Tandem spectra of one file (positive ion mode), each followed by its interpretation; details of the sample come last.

Spectrum(id=1, pepmass=290.1964, z="1+", MZ=np.array([198.1489,129.0547,135.0806,170.1539,107.0856,72.0447,272.1861,199.1523,153.0910,125.0962]), height=np.array([1000,172,128,126,124,121,105,104,89,66]), annotation=["C11H20NO2+","C6H9O3+","C9H11O+","C10H20NO+","C8H11+","C3H6NO+","C14H26NO4+","","C9H13O2+","C8H13O+"])
Call: C14H28NO5+; most likely C14H27NO5 as [M+H]+. No structure assigned. (p = 0.99). Retention time: 161 s.
Possible structures for C14H27NO5 [M+H]+ (probability): CN(C)C(=O)CCCCCCCC(=O)OCC(O)CO (in silico), p=0.12; something else, p=0.88

Spectrum(id=2, pepmass=287.2697, z="1+", MZ=np.array([226.2167,287.2695,90.9768,227.2202,270.2430,220.9350,88.0759,95.0857,69.0702,74.0967]), height=np.array([1000,206,160,147,133,53,24,22,22,21]), annotation=["C14H28NO+","C16H35N2O2+ precursor","","","C16H32NO2+","","","","",""])
Call: C16H35N2O2+; most likely C16H34N2O2 as [M+H]+. No structure assigned. (p = 0.97). Retention time: 235 s.
Possible structures for C16H34N2O2 [M+H]+ (probability): N-[2-(2-hydroxyethylamino)ethyl]dodecanamide, CCCCCCCCCCCC(=O)NCCNCCO, p=0.47; N-(2-aminoethyl)-N-(2-hydroxyethyl)dodecanamide, CCCCCCCCCCCC(=O)N(CCN)CCO, p=0.05; something else, p=0.48

Spectrum(id=3, pepmass=528.4258, z="1+", MZ=np.array([198.1489,170.1541,153.0910,199.1522,107.0856,313.2741,272.1860,125.0961,216.1599,135.0804]), height=np.array([1000,159,133,101,90,87,83,80,63,62]), annotation=["C11H20NO2+","C10H20NO+","C9H13O2+","","C8H11+","C19H37O3+","C14H26NO4+","C8H13O+","C11H22NO3+","C9H11O+"])
Call: C30H58NO6+; most likely C30H57NO6 as [M+H]+. No structure assigned. Class: Glycerolipids. (p = 0.98). Retention time: 419 s.

Spectrum(id=4, pepmass=260.2221, z="1+", MZ=np.array([260.2222,58.0657,62.0605,242.2117,125.0710,126.0550,144.0449,83.0856,108.0444,109.1011]), height=np.array([1000,401,50,27,25,19,19,18,15,14]), annotation=["C14H30NO3+ precursor","C3H8N+","C2H8NO+","C14H28NO2+","","","","C6H11+","",""])
Call: C14H30NO3+; most likely C14H29NO3 as [M+H]+. No structure assigned. (p = 0.94). Retention time: 188 s.

Spectrum(id=5, pepmass=245.1386, z="1+", MZ=np.array([125.0962,97.1013,189.1123,245.1385,227.1282,171.1019,109.0649,124.0871,55.0548,169.0860]), height=np.array([1000,792,514,461,435,342,261,247,235,222]), annotation=["C8H13O+","C7H13+","C9H17O4+","C12H21O5+ precursor","C12H19O4+","C9H15O3+","C7H9O+","","C4H7+","C9H13O3+"])
Call: Ion formula C12H21O5+; adduct and structure open. (p = 1.00). Retention time: 168 s.

Spectrum(id=6, pepmass=544.4571, z="1+", MZ=np.array([57.0704,355.2844,71.0859,155.1431,95.0856,127.1118,81.0701,383.3156,85.1013,74.0967]), height=np.array([1000,991,535,519,462,448,439,380,341,324]), annotation=["C4H9+","C21H39O4+","C5H11+","C10H19O+","C7H11+","C8H15O+","C6H9+","C23H43O4+","C6H13+",""])
Call: Ion formula C31H62NO6+; adduct and structure open. (p = 1.00). Retention time: 435 s.

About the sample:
Source: Homo sapiens
MS platform: Q Exactive
Sample: material: human milk
